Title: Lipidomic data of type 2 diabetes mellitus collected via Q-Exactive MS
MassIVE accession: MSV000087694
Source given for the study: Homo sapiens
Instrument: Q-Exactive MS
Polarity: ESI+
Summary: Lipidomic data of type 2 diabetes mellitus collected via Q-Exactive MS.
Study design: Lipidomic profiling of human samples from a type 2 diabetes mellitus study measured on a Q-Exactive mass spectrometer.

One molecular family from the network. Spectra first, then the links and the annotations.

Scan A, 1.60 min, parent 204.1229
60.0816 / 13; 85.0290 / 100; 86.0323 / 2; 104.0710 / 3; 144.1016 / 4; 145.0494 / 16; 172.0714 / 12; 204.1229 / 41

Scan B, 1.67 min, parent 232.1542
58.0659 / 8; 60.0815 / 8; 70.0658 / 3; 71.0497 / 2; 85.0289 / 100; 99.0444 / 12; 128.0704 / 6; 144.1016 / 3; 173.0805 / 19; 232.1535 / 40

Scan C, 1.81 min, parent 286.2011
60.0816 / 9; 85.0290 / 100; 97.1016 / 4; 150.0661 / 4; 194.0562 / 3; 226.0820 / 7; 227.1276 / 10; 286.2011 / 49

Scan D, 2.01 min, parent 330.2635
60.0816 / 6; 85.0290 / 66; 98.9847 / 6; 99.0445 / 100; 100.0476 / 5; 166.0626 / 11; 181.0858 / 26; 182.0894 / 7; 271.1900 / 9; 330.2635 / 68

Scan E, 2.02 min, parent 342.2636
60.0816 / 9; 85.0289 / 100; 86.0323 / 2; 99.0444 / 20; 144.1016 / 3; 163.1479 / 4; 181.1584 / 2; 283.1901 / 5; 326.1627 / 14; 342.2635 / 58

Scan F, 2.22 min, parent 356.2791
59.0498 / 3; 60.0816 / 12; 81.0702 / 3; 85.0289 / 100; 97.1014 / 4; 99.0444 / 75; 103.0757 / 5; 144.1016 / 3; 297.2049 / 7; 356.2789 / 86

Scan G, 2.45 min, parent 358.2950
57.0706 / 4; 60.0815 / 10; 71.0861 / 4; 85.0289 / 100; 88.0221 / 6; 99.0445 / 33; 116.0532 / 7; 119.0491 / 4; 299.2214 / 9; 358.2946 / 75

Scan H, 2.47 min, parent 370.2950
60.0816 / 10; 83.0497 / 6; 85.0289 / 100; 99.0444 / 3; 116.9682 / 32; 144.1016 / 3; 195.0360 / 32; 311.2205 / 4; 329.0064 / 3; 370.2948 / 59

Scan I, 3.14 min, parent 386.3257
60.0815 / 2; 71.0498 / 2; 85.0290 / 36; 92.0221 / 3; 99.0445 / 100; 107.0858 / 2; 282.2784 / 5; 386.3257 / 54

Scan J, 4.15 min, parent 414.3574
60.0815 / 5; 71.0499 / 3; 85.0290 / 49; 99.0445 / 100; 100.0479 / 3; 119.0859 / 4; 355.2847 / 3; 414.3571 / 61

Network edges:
F vs E: delta m/z 14.0155, +CH2
G vs E: delta m/z 16.0313, +CH4
H vs E: delta m/z 28.0314, +C2H4
I vs F: delta m/z 30.0466, +C2H6
F vs D: delta m/z 26.0156, +C2H2
G vs B: delta m/z 126.1408, +C9H18
J vs I: delta m/z 28.0317, +C2H4
B vs A: delta m/z 28.0313, +C2H4
C vs B: delta m/z 54.0470, +C4H6

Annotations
E: Level 3: CAR 12:1 | C19H35NO4 | [M+H]+.
F: Likely formula C20H37NO4 ([M+H]+, ion C20H38NO4+). Likely class: Fatty Acyls.
G: [M+H]+ of CAR 13:0, C20H39NO4 (rule-based lipid annotation). The spectrum gives chain length, not branching or attachment site.
H: Composition C21H40NO4+; not identified further. Likely class: Fatty Acyls.
I: Composition C22H44NO4+; not identified further. Likely class: Fatty Acyls.
D: Fragments: 99.0445 C5H7O2+, 85.0290 C4H5O2+. [M+H]+ of CAR 11:0, C18H35NO4 (rule-based lipid annotation). The spectrum gives chain length, not branching or attachment site.
B: Losses: C3H9N (trimethylamine) to 173.0805, C4H8O2 (C4H8O2) to 144.1016. Diagnostic: 85.0289 acylcarnitine marker, 60.0815 protonated trimethylamine. C11H22NO4, seen as [M]+: CAR 4:0. (acylcarnitine)
J: Peaks explained: 119.0859 C9H11+, 99.0445 C5H7O2+, 85.0290 C4H5O2+, 60.0815 C3H10N+. CAR 17:0, C24H47NO4, [M+H]+; acylcarnitine by its class-specific fragments.
A: Putatively Acetylcarnitine (C9H18NO4, [M]+): CC(=O)OC(CC(=O)O)C[N+](C)(C)C. Class: Lipids and lipid-like molecules > Fatty Acyls.
C: Composition C15H28NO4+; not identified further. Likely class: Fatty Acyls.
